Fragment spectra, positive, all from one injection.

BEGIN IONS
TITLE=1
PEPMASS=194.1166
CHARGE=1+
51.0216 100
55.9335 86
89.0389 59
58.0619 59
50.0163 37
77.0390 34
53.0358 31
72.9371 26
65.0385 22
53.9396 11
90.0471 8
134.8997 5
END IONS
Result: Composition C11H16NO2+; not identified further. Confidence 1.00. Elutes at 3 s.
Peak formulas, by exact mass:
- m/z 51.0216 C4H3+
- m/z 65.0385 C5H5+
- m/z 77.0390 C6H5+
- m/z 89.0389 C7H5+

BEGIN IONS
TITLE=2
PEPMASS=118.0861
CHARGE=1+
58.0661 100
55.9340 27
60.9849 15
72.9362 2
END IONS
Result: Composition C5H12NO2+; not identified further. Confidence 0.97. Elutes at 9 s.
Peak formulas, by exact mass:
- m/z 58.0661 C3H8N+

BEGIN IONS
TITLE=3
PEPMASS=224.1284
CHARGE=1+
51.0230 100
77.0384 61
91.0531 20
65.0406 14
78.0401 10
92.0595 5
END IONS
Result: Composition C12H18NO3+; not identified further. Confidence 1.00. Elutes at 16 s.
Peak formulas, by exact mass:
- m/z 51.0230 C4H3+
- m/z 77.0384 C6H5+
- m/z 91.0531 C7H7+

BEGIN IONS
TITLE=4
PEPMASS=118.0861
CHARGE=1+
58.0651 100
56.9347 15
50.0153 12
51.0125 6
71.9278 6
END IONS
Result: Composition C5H12NO2+; not identified further. Confidence 0.97. Elutes at 28 s.
Peak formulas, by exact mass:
- m/z 58.0651 C3H8N+

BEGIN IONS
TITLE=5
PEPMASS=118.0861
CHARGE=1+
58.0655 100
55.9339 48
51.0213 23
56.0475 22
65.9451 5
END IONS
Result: Composition C5H12NO2+; not identified further. Confidence 0.98. Elutes at 31 s.
Peak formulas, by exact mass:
- m/z 51.0213 C4H3+
- m/z 58.0655 C3H8N+

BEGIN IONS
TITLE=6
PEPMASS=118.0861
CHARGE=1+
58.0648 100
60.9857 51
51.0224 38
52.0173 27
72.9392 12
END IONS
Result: Composition C5H12NO2+; not identified further. Confidence 0.96. Elutes at 33 s.
Peak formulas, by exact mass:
- m/z 51.0224 C4H3+
- m/z 52.0173 C3H2N+
- m/z 58.0648 C3H8N+

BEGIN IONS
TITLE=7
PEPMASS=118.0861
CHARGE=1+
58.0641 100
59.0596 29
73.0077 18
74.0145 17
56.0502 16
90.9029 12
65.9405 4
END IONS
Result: Composition C5H12NO2+; not identified further. Confidence 0.91. Elutes at 47 s.
Peak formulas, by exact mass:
- m/z 56.0502 C3H6N+
- m/z 58.0641 C3H8N+

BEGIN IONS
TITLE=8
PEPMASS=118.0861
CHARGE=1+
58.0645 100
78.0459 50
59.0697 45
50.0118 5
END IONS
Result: Composition C5H12NO2+; not identified further. Confidence 1.00. Elutes at 57 s.
Peak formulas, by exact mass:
- m/z 58.0645 C3H8N+

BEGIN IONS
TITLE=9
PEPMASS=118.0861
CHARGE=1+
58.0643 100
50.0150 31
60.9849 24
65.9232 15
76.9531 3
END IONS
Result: Composition C5H12NO2+; not identified further. Confidence 0.92. Elutes at 61 s.
Peak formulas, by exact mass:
- m/z 58.0643 C3H8N+

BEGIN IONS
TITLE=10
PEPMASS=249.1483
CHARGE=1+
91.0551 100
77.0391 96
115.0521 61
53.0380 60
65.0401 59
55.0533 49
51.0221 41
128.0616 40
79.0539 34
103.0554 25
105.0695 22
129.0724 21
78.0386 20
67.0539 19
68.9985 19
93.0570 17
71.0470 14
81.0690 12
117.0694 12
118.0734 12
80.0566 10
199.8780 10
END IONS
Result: Ion C15H21O3+, likely [M+H]+ of C15H20O3; structure open. Confidence 0.92. Elutes at 97 s.
Peak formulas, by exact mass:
- m/z 51.0221 C4H3+
- m/z 53.0380 C4H5+
- m/z 55.0533 C4H7+
- m/z 67.0539 C5H7+
- m/z 68.9985 C3HO2+
- m/z 77.0391 C6H5+
- m/z 79.0539 C6H7+
- m/z 81.0690 C6H9+
- m/z 91.0551 C7H7+
- m/z 103.0554 C8H7+
- m/z 105.0695 C8H9+
- m/z 117.0694 C9H9+

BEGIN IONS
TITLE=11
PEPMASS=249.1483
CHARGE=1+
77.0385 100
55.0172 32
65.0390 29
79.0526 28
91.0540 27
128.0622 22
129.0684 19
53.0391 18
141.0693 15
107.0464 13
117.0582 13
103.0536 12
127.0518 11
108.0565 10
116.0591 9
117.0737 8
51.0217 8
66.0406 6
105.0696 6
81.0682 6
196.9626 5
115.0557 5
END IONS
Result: Ion C15H21O3+, likely [M+H]+ of C15H20O3; structure open. Confidence 0.91. Elutes at 100 s.
Peak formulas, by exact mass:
- m/z 51.0217 C4H3+
- m/z 53.0391 C4H5+
- m/z 55.0172 C3H3O+
- m/z 65.0390 C5H5+
- m/z 77.0385 C6H5+
- m/z 79.0526 C6H7+
- m/z 81.0682 C6H9+
- m/z 91.0540 C7H7+
- m/z 103.0536 C8H7+
- m/z 105.0696 C8H9+
- m/z 129.0684 C10H9+

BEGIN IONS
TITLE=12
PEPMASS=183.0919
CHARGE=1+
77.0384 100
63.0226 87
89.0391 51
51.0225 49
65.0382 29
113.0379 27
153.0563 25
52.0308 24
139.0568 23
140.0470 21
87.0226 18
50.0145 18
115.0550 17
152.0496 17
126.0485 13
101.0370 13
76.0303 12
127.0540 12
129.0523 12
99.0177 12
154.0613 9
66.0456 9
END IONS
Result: Ion C12H11N2+, likely [M+H]+ of C12H10N2; structure open. Confidence 0.96. Elutes at 101 s.
Structure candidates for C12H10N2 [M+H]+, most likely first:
- 5,10-dihydrophenazine, c1ccc2c(c1)Nc1ccccc1N2 0.07
- 9H-carbazol-3-amine, Nc1ccc2[nH]c3ccccc3c2c1 0.05
- something else 0.88
Peak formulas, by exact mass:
- m/z 51.0225 C4H3+
- m/z 63.0226 C5H3+
- m/z 65.0382 C5H5+
- m/z 77.0384 C6H5+
- m/z 89.0391 C7H5+
- m/z 101.0370 C8H5+
- m/z 113.0379 C9H5+
- m/z 115.0550 C9H7+
- m/z 127.0540 C10H7+
- m/z 152.0496 C11H6N+

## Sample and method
Source: Antarctic bacteria
MS platform: Agilent QTOF
Preparation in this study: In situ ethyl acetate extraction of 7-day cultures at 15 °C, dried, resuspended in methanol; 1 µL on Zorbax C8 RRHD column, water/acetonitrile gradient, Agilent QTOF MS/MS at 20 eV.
Medium: ES
Title: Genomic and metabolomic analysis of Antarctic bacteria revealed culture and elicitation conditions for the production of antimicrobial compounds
